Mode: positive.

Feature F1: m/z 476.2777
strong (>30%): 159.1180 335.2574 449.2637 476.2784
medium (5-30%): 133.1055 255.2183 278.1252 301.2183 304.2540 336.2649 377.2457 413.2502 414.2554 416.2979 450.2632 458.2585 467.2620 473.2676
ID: lysophosphatidylethanolamine; LPE 18:3; C23H42NO7P; [M+H]+. The chain is known only by its carbons and double bonds. RT = 6.9 min.
Peaks: 476.2784 C23H43NO7P+ precursor | 450.2632 C21H41NO7P+ (C2H2 lost) | 414.2554 C22H39O5P+• | 377.2457 C19H38O5P+ (C4H5NO2 lost) | 301.2183 C20H29O2+ (C3H14NO5P lost) | 159.1180 C12H15+

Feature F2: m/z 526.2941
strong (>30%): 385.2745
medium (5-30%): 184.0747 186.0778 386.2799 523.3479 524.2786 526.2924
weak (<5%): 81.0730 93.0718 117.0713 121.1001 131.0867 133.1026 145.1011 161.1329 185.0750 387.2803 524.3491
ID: Composition C27H45NO7P+; not identified further. Likely class: Glycerophospholipids. RT = 7.3 min.
Peaks: 526.2924 C27H45NO7P+ precursor | 385.2745 C25H37O3+ (C2H8NO4P lost) | 186.0778 C8H12NO4+ | 184.0747 C5H15NO4P+ | 133.1026 C10H13+ | 131.0867 C10H11+

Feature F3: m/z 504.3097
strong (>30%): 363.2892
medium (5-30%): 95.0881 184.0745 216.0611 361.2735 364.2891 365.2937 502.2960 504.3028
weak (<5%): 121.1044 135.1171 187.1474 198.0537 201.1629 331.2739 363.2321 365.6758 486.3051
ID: Composition C25H47NO7P+; not identified further. Likely class: Glycerophospholipids. RT = 7.6 min.
Peaks: 363.2892 C23H39O3+ (C2H8NO4P lost) | 363.2321 C18H36O5P+ (C7H11NO2 lost) | 361.2735 C23H37O3+ (C2H10NO4P lost) | 184.0745 C5H15NO4P+ | 135.1171 C10H15+

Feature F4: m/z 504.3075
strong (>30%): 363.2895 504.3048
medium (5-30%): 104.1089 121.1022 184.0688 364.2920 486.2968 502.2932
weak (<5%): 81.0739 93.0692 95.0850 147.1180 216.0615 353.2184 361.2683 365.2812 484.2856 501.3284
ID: Composition C25H47NO7P+; not identified further. RT = 7.6 min.
Peaks: 504.3048 C25H47NO7P+ precursor | 363.2895 C23H39O3+ (C2H8NO4P lost) | 121.1022 C9H13+ | 95.0850 C7H11+

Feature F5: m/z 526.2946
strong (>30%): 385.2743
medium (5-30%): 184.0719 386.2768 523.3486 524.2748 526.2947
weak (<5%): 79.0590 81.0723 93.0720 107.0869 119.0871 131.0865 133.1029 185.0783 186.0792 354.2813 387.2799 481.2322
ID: Composition C27H45NO7P+; not identified further. Likely class: Glycerophospholipids. RT = 7.2 min.
Peaks: 526.2947 C27H45NO7P+ precursor | 385.2743 C25H37O3+ (C2H8NO4P lost)

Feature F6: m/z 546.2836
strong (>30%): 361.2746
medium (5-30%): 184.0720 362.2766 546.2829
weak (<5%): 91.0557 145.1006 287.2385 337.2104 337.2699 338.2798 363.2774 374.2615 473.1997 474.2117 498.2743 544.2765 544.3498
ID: Composition C26H45NO9P+; not identified further. Likely class: Glycerophospholipids. RT = 7.1 min.
Peaks: 361.2746 C23H37O3+ (C3H8NO6P lost)

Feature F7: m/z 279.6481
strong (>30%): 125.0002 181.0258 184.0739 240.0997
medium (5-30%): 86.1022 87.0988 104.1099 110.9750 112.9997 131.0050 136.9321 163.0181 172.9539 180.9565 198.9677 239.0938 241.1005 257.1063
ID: Unassigned. RT = 7.2 min

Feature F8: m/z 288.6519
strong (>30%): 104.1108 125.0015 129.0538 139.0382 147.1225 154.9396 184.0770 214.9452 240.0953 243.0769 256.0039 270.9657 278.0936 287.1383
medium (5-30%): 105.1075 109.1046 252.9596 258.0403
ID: Not annotated. RT = 7.3 min

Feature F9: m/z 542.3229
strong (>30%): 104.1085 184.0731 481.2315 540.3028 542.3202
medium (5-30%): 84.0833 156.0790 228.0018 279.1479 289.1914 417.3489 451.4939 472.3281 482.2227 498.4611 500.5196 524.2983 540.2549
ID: lysophosphatidylcholine; LPC 20:5; C28H48NO7P; [M+H]+. RT = 7.0 min.
Peaks: 542.3202 C28H49NO7P+ precursor | 279.1479 C15H21NO4+• | 184.0731 C5H15NO4P+ | 156.0790 C4H15NO3P+

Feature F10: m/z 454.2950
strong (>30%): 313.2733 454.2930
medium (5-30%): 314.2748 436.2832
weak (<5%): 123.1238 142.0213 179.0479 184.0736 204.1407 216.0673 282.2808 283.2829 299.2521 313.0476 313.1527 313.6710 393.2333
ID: Lipid: LPE 16:0 (C21H44NO7P, [M+H]+). The spectrum gives chain length, not branching or attachment site. RT = 7.5 min.
Peaks: 454.2930 C21H45NO7P+ precursor | 436.2832 C21H43NO6P+ (H2O lost) | 313.2733 C19H37O3+ (C2H8NO4P lost)

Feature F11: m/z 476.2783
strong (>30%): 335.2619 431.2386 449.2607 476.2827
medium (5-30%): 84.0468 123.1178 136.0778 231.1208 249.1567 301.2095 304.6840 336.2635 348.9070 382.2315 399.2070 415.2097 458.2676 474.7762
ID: Fragments are those of a lysophosphatidylethanolamine. Mass fits LPE 18:3, C23H42NO7P, as [M+H]+. The chain is known only by its carbons and double bonds. RT = 6.9 min.
Peaks: 476.2827 C23H43NO7P+ precursor | 458.2676 C23H41NO6P+ (H2O lost) | 123.1178 C9H15+

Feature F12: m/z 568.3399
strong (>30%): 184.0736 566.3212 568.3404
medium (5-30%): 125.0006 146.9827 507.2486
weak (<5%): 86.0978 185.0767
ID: Composition C30H51NO7P+; not identified further. Likely class: Glycerophospholipids. RT = 7.3 min.
Peaks: 568.3404 C30H51NO7P+ precursor | 184.0736 C5H15NO4P+ | 125.0006 C2H6O4P+

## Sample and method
Sample origin: Mus musculus
Acquired on: maXis
Study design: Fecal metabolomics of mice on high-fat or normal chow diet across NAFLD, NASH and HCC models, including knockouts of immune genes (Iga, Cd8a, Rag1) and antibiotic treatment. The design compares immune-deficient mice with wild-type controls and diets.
Antibiotics: none
Material: feces
Strain: C57Bl/6
Method: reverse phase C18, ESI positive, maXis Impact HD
Extract: ethanol-water (9:1)
Genotype: Cd8a knockout
Health: SI, NASH, obese, CD8KO
Treatment: high-fat diet
Time: 11 months
Dataset: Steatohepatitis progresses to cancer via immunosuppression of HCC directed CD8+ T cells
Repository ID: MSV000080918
